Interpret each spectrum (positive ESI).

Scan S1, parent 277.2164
strong (>30%): 79.0544 [C6H7+] 81.0696 [C6H9+] 91.0542 [C7H7+] 93.0698 [C7H9+] 95.0861 [C7H11+] 105.0700 [C8H9+] 107.0860 [C8H11+] 109.1012 [C8H13+] 121.1010 [C9H13+] 135.1157 149.0247 277.2176 [C18H29O2+ precursor]
medium (5-30%): 119.0850 [C9H11+] 133.1011 [C10H13+]
ID: Ion formula C18H29O2+; adduct and structure open. (p = 1.00). Retention 608 s.

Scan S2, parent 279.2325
strong (>30%): 79.0543 [C6H7+] 81.0698 [C6H9+] 93.0701 [C7H9+] 95.0858 [C7H11+] 107.0856 [C8H11+] 109.1012 [C8H13+] 121.1011 [C9H13+] 135.1175 [C10H15+] 149.0229
medium (5-30%): 67.0544 [C5H7+] 105.0691 [C8H9+] 131.0869 163.1120 [C11H15O+] 181.1223 [C11H17O2+ (loss of C7H14)]
ID: Ion formula C18H31O2+; adduct and structure open. Likely class: Fatty Acyls. (p = 1.00). Retention 612 s.

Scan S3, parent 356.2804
strong (>30%): 81.0701 [C6H9+] 93.0699 [C7H9+] 95.0856 [C7H11+] 107.0854 [C8H11+] 109.1013 [C8H13+] 279.2318 [C18H31O2+ (loss of C2H7NO2)]
medium (5-30%): 67.0535 [C5H7+] 121.1015 [C9H13+] 123.1174 [C9H15+] 131.0852 [C10H11+] 135.1175 [C10H15+] 149.0970 [C10H13O+] 173.1348 243.2083
ID: Likely formula C20H34O4 ([M+NH4]+, ion C20H38NO4+). (p = 0.96). Retention 611 s.

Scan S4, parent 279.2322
strong (>30%): 67.0536 [C5H7+] 79.0542 [C6H7+] 81.0699 [C6H9+] 91.0541 [C7H7+] 93.0703 [C7H9+] 95.0856 [C7H11+] 105.0703 [C8H9+] 107.0856 [C8H11+] 109.1012 [C8H13+] 121.1014 [C9H13+] 135.1176 [C10H15+] 277.2144
medium (5-30%): 119.0860 [C9H11+] 149.0234
ID: Ion formula C18H31O2+; adduct and structure open. (p = 1.00). Retention 610 s.

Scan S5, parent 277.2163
strong (>30%): 79.0554 81.0705 [C6H9+] 91.0537 [C7H7+] 93.0707 [C7H9+] 95.0854 [C7H11+] 105.0697 [C8H9+] 107.0858 [C8H11+] 109.1015 [C8H13+] 121.1008 [C9H13+] 135.1173 [C10H15+] 147.1175 [C11H15+] 149.0240 163.1490 [C12H19+] 277.2167 [C18H29O2+ precursor]
ID: Ion formula C18H29O2+; adduct and structure open. (p = 1.00). Retention 607 s.

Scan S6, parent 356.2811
strong (>30%): 81.0697 [C6H9+] 93.0702 [C7H9+] 95.0854 [C7H11+] 107.0852 [C8H11+] 109.1013 [C8H13+] 121.1010 [C9H13+] 243.2095 279.2319 [C18H31O2+ (loss of C2H7NO2)]
medium (5-30%): 67.0543 [C5H7+] 123.1165 [C9H15+] 131.0855 [C10H11+] 135.1168 [C10H15+] 149.0960 [C10H13O+] 163.1130
ID: Likely formula C20H34O4 ([M+NH4]+, ion C20H38NO4+). (p = 0.97). Retention 611 s.

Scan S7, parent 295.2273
strong (>30%): 55.0542 [C4H7+] 79.0552 [C6H7+] 81.0694 [C6H9+] 91.0534 [C7H7+] 93.0696 [C7H9+] 95.0856 [C7H11+] 105.0698 [C8H9+] 107.0856 [C8H11+] 109.1017 [C8H13+] 119.0855 [C9H11+] 135.1158 149.1330 [C11H17+] 151.1169 161.1337 [C12H17+]
ID: Ion formula C18H31O3+; adduct and structure open. (p = 1.00). Retention 593 s.

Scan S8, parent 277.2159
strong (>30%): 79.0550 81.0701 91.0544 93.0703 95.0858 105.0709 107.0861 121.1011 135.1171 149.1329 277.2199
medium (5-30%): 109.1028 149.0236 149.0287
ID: No confident match or formula. Retention 609 s.

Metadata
Organism: Dictyotales
Mass spectrometer: UHPLC-ESI-MS qTof
Preparation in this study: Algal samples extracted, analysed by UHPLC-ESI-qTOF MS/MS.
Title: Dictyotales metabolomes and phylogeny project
